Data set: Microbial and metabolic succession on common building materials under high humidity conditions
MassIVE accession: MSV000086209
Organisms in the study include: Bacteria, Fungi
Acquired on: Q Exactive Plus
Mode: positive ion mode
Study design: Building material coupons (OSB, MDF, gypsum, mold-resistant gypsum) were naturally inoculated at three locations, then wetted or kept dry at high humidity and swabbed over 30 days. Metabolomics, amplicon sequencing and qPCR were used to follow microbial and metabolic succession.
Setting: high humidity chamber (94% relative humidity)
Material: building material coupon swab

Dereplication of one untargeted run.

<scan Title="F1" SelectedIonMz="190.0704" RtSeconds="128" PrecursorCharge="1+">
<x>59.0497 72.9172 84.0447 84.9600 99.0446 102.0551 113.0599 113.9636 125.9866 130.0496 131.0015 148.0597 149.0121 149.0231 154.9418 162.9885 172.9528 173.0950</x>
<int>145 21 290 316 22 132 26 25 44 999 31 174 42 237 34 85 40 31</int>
<assignment>"C3H7O+" "" "C4H6NO+" "" "" "C4H8NO2+ loss of C3H4O3" "" "" "" "C5H8NO3+ loss of C2H4O2" "" "C5H10NO4+ loss of C2H2O" "" "" "" "" "" ""</assignment>
</scan>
Ion C7H12NO5+, likely [M+H]+ of C7H11NO5; structure open. Class: Carboxylic acids and derivatives. Confidence 1.00.
Possible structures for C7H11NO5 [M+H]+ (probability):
N-acetyl-dl-glutamic acid, CC(=O)NC(CCC(=O)O)C(=O)O: 0.34
not listed: 0.66

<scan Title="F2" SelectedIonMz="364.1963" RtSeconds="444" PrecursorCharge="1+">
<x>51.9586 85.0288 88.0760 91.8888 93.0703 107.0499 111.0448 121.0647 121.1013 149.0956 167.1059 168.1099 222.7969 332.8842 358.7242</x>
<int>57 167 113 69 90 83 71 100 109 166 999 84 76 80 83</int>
<assignment>"" "C4H5O2+" "" "" "C7H9+" "C7H7O+" "C6H7O2+" "C8H9O+" "C9H13+" "C10H13O+" "C10H15O2+" "" "" "" ""</assignment>
</scan>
Ion C16H30NO8+, likely [M+NH4]+ of C16H26O8; structure open. Confidence 0.94.

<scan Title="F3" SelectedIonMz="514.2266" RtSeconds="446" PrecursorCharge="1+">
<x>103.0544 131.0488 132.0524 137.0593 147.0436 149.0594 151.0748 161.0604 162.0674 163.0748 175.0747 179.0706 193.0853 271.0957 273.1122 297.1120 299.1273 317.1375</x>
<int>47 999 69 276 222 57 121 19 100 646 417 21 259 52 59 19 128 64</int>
<assignment>"C8H7+" "C9H7O+" "" "C8H9O2+" "C9H7O2+" "C9H9O2+" "C9H11O2+" "" "C10H10O2+•" "C10H11O2+" "C11H11O2+" "" "C11H13O3+" "C16H15O4+" "C16H17O4+" "" "" "C18H21O5+"</assignment>
</scan>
Ion C24H36NO11+, likely [M+NH4]+ of C24H32O11; structure open. Class: Lignan glycosides. Confidence 0.97.

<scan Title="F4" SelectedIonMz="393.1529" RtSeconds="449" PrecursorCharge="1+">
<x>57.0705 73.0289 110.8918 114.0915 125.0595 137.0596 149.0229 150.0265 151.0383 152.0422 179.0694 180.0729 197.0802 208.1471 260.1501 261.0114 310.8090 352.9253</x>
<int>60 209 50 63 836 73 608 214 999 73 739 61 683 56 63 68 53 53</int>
<assignment>"C4H9+" "C3H5O2+" "" "" "C7H9O2+" "C8H9O2+" "C8H5O3+" "" "C8H7O3+" "" "C10H11O3+" "" "C10H13O4+" "" "" "" "" ""</assignment>
</scan>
The ion is C20H25O8+. Class: Organooxygen compounds. Confidence 0.98.

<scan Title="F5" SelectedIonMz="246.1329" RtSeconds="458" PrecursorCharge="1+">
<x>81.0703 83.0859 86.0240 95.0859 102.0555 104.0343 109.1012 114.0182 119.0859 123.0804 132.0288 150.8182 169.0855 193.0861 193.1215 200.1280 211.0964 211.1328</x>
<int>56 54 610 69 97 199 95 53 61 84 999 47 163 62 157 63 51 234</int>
<assignment>"C6H9+" "C6H11+" "C3H4NO2+" "C7H11+" "C4H8NO2+" "C3H6NO3+" "C8H13+" "C4H4NO3+" "C9H11+" "C8H11O+" "C4H6NO4+" "" "C9H13O3+ loss of C2H7NO2" "C11H13O3+ loss of 2 H2O + NH3" "" "C10H18NO3+ loss of CH2O2" "C11H15O4+ loss of H2O + NH3" ""</assignment>
</scan>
Ion C11H20NO5+, likely [M+H]+ of C11H19NO5; structure open. Class: Carboxylic acids and derivatives. Confidence 0.92.
Possible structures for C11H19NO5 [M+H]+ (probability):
CCCCCC(=O)CC(NCC(=O)O)C(=O)O (in silico): 0.11
not listed: 0.89

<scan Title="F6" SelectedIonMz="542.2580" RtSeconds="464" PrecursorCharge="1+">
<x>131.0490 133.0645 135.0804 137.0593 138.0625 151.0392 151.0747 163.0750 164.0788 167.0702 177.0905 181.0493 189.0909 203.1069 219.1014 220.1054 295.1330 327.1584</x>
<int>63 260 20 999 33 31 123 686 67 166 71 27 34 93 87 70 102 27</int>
<assignment>"C9H7O+" "C9H9O+" "" "C8H9O2+" "" "" "C9H11O2+" "C10H11O2+" "" "C9H11O3+" "C11H13O2+" "" "" "C13H15O2+" "C13H15O3+" "" "C19H19O3+" ""</assignment>
</scan>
Ion C26H40NO11+, likely [M+NH4]+ of C26H36O11; structure open. Class: Lignan glycosides. Confidence 0.98.

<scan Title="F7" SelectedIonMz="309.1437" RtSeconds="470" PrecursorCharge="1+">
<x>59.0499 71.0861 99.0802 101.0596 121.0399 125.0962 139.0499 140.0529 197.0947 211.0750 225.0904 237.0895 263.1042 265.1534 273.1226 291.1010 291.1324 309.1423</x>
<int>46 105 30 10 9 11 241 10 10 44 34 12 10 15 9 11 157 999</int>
<assignment>"C3H7O+" "C5H11+" "C6H11O+" "C5H9O2+" "" "C8H13O+" "C6H7N2O2+" "" "C14H13O+" "C14H11O2+ loss of CH10N2O3" "" "" "" "C14H21N2O3+ loss of CO2" "" "" "C15H19N2O4+ loss of H2O" "C15H21N2O5+ precursor"</assignment>
</scan>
Ion C15H21N2O5+, likely [M+H]+ of C15H20N2O5; structure open. Confidence 0.90.

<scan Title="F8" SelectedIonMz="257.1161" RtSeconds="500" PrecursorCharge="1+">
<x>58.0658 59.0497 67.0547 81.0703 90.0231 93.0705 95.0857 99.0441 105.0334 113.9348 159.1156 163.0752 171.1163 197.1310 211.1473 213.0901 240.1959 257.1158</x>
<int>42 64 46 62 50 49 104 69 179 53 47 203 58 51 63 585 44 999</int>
<assignment>"" "C3H7O+" "C5H7+" "C6H9+" "" "C7H9+" "C7H11+" "C5H7O2+" "C7H5O+" "" "C12H15+ loss of C4H2O3" "C10H11O2+ loss of C6H6O" "C13H15+ loss of C3H2O3" "" "" "C14H13O2+ loss of C2H4O" "" "C16H17O3+ precursor"</assignment>
</scan>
The ion is C16H17O3+. Confidence 0.99.

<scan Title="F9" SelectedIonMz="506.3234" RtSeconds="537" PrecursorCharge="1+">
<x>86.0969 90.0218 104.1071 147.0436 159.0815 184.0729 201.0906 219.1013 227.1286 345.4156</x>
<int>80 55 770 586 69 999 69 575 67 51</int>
<assignment>"C5H12N+" "" "C5H14NO+" "C9H7O2+" "" "C5H15NO4P+" "C13H13O2+" "C13H15O3+" "C12H19O4+" ""</assignment>
</scan>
[M+H]+ of LPC 17:2, C25H48NO7P (rule-based lipid annotation).

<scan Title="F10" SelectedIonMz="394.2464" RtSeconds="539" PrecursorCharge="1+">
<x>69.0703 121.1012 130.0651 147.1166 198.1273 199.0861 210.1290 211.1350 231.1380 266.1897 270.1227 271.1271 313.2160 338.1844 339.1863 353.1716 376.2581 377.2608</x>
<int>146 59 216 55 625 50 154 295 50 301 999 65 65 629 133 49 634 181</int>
<assignment>"C5H9+" "C9H13+" "C9H8N+" "C11H15+" "C14H16N+" "C12H11N2O+" "" "C15H17N+•" "C15H19O2+" "C19H24N+" "C15H16N3O2+" "" "C21H29O2+ loss of C3H3N3" "C20H24N3O2+ loss of C4H8" "" "" "" ""</assignment>
</scan>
Ion C24H32N3O2+, likely [M+H]+ of C24H31N3O2; structure open. Class: Carboxylic acids and derivatives. Confidence 0.96.
Possible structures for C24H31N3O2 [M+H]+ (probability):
tardioxopiperazine A, C=CC(C)(C)c1[nH]c2ccc(CC=C(C)C)cc2c1CC1N=C(O)C(C)N=C1O: 0.24
C=CC(C)(C)c1[nH]c2c(CC=C(C)C)cccc2c1CC1NC(=O)C(C)NC1=O: 0.20
CC(C)=CCC12CC3C(=O)NC(C)C(=O)N3C1(CC=C(C)C)Nc1ccccc12: 0.05
CC(C)=CCN1c2ccccc2C2(CC=C(C)C)CC3C(=O)NC(C)C(=O)N3C12: 0.04
not listed: 0.47

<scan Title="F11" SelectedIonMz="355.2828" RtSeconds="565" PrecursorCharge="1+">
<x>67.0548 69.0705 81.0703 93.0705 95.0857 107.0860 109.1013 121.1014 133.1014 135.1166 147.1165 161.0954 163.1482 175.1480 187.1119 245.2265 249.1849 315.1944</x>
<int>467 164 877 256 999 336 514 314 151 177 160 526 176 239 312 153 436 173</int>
<assignment>"C5H7+" "C5H9+" "C6H9+" "C7H9+" "C7H11+" "C8H11+" "C8H13+" "C9H13+" "C10H13+" "C10H15+" "C11H15+" "" "C12H19+" "C13H19+" "" "C18H29+" "" ""</assignment>
</scan>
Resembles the [M+H]+ spectrum of MG 18:3 (m/z 353.2686); the precursor differs by +H2. Ion C21H39O4+, neutral C21H38O4. The scaffold is a hypothesis.

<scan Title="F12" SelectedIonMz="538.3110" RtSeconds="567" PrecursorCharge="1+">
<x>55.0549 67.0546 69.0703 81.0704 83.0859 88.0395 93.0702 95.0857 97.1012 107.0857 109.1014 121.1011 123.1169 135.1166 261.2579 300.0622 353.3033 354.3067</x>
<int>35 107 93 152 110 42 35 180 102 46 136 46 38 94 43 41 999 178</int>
<assignment>"" "C5H7+" "C5H9+" "C6H9+" "C6H11+" "C3H6NO2+" "" "C7H11+" "C7H13+" "C8H11+" "C8H13+" "C9H13+" "" "C10H15+" "C19H33+" "" "C22H41O3+" ""</assignment>
</scan>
The ion is C25H49NO9P+. Class: Glycerophospholipids. Confidence 0.97.

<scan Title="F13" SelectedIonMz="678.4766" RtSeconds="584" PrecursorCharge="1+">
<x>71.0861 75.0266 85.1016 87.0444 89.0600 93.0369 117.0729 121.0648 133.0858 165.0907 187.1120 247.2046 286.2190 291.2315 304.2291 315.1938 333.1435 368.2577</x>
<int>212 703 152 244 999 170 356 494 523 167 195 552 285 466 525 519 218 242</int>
<assignment>"C5H11+" "" "C6H13+" "C4H7O2+" "C4H9O2+" "" "" "C8H9O+" "C6H13O3+" "C10H13O2+" "C13H15O+" "C17H27O+" "" "C19H31O2+" "" "C20H27O3+" "C14H23NO8+•" "C24H34NO2+"</assignment>
</scan>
The ion is C35H68NO11+. Class: Phenol ethers. Confidence 0.91.

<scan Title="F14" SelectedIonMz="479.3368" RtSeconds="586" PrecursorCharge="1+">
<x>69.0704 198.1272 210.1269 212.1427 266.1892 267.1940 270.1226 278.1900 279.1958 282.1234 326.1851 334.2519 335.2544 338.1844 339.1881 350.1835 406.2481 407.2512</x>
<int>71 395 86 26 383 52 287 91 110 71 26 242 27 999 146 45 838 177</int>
<assignment>"C5H9+" "C14H16N+" "C15H16N+" "" "C19H24N+" "" "C15H16N3O2+" "C20H24N+" "C20H25N+•" "C16H16N3O2+" "" "C24H32N+" "" "C20H24N3O2+" "" "C21H24N3O2+" "C25H32N3O2+ loss of C4H11N" ""</assignment>
</scan>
Ion C29H43N4O2+, likely [M+NH4]+ of C29H39N3O2; structure open. Confidence 0.94.
Possible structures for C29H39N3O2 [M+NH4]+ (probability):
echinulin, C=CC(C)(C)c1[nH]c2c(CC=C(C)C)cc(CC=C(C)C)cc2c1CC1N=C(O)C(C)N=C1O: 0.16
not listed: 0.84

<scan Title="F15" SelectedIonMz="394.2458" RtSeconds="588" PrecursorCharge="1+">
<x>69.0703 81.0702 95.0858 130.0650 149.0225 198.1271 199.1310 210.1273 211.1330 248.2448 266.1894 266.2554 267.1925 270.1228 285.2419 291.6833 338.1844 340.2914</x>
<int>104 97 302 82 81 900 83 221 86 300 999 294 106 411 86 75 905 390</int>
<assignment>"C5H9+" "C6H9+" "C7H11+" "C9H8N+" "" "C14H16N+" "" "C15H16N+" "" "" "C19H24N+" "" "" "C15H16N3O2+" "" "" "C20H24N3O2+ loss of C4H8" ""</assignment>
</scan>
Ion C24H32N3O2+, likely [M+H]+ of C24H31N3O2; structure open. Class: Carboxylic acids and derivatives. Confidence 0.94.
Possible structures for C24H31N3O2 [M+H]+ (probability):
tardioxopiperazine A, C=CC(C)(C)c1[nH]c2ccc(CC=C(C)C)cc2c1CC1N=C(O)C(C)N=C1O: 0.24
C=CC(C)(C)c1[nH]c2c(CC=C(C)C)cccc2c1CC1NC(=O)C(C)NC1=O: 0.20
CC(C)=CCC12CC3C(=O)NC(C)C(=O)N3C1(CC=C(C)C)Nc1ccccc12: 0.05
CC(C)=CCN1c2ccccc2C2(CC=C(C)C)CC3C(=O)NC(C)C(=O)N3C12: 0.04
not listed: 0.47

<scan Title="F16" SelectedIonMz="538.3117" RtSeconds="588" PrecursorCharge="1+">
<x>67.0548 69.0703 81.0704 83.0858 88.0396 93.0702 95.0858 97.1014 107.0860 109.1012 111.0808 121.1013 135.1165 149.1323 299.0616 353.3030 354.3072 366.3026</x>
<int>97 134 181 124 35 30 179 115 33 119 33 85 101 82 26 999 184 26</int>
<assignment>"C5H7+" "C5H9+" "C6H9+" "C6H11+" "" "" "C7H11+" "C7H13+" "" "C8H13+" "" "C9H13+" "C10H15+" "C11H17+" "" "C22H41O3+" "" ""</assignment>
</scan>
The ion is C25H49NO9P+. Class: Glycerophospholipids. Confidence 0.97.

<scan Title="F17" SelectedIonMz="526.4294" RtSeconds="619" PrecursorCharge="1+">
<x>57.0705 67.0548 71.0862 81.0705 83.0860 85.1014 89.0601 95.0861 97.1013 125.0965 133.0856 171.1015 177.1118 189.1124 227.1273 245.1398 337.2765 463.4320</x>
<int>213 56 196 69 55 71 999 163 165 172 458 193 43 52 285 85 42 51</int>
<assignment>"C4H9+" "C5H7+" "C5H11+" "C6H9+" "C6H11+" "C6H13+" "" "C7H11+" "C7H13+" "C8H13O+" "" "C9H15O3+" "" "C9H17O4+" "C12H19O4+" "" "" ""</assignment>
</scan>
Ion C27H60NO8+, likely [M+NH4]+ of C27H56O8; structure open. Class: Organooxygen compounds. Confidence 0.92.
Possible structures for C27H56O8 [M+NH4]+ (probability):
CCCCCCCCCCCCCOCCOCCOCCOCCOCCOCCOCCO: 0.30
CC(C)CCCCCCCCCCOCCOCCOCCOCCOCCOCCOCCO: 0.06
not listed: 0.64

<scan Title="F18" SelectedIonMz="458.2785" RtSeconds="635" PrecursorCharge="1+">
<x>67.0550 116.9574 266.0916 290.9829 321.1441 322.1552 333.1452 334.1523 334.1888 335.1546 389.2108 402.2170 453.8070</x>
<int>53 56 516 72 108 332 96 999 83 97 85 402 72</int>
<assignment>"C5H7+" "" "C15H12N3O2+" "" "" "C19H20N3O2+" "" "C20H20N3O2+" "C21H24N3O+" "" "" "C25H28N3O2+ loss of C4H8" ""</assignment>
</scan>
Ion C29H36N3O2+, likely [M+H]+ of C29H35N3O2; structure open. Class: Indoles and derivatives. Confidence 0.94.
Possible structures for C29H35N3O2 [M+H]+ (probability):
C=CC(C)(C)c1[nH]c2c(CC=C(C)C)cc(CC=C(C)C)cc2c1C=c1nc(O)c(=C)[nH]c1=O: 0.09
C=CC(C)(C)c1[nH]c2ccc(CC=C(C)C)c(CC=C(C)C)c2c1C=c1nc(O)c(=C)[nH]c1=O: 0.03
not listed: 0.88

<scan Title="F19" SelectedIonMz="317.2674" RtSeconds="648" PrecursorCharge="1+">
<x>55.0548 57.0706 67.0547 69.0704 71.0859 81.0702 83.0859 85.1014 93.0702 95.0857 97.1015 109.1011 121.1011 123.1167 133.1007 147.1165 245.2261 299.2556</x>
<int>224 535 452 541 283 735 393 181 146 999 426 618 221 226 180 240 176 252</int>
<assignment>"C4H7+" "C4H9+" "C5H7+" "C5H9+" "C5H11+" "C6H9+" "C6H11+" "C6H13+" "C7H9+" "C7H11+" "C7H13+" "C8H13+" "C9H13+" "C9H15+" "C10H13+" "C11H15+" "C18H29+ loss of H8O4" "C18H35O3+ loss of H2O"</assignment>
</scan>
The ion is C18H37O4+. Another ion of the same compound would help confirm this. Confidence 0.96.

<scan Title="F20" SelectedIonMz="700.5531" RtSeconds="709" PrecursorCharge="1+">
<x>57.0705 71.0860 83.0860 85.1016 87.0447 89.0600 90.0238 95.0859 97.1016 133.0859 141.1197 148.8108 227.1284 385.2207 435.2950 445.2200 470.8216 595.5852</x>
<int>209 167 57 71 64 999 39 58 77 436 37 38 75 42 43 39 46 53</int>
<assignment>"C4H9+" "C5H11+" "C6H11+" "C6H13+" "C4H7O2+" "C4H9O2+" "" "C7H11+" "C7H13+" "C6H13O3+" "" "" "C12H19O4+" "C20H33O7+" "" "" "" ""</assignment>
</scan>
Ion C36H78NO11+, likely [M+NH4]+ of C36H74O11; structure open. Class: Organooxygen compounds. Confidence 0.95.
Possible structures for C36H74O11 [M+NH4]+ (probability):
CCCCCCCCCCCCCCCCOCCOCCOCCOCCOCCOCCOCCOCCOCCOCCO: 0.51
not listed: 0.49
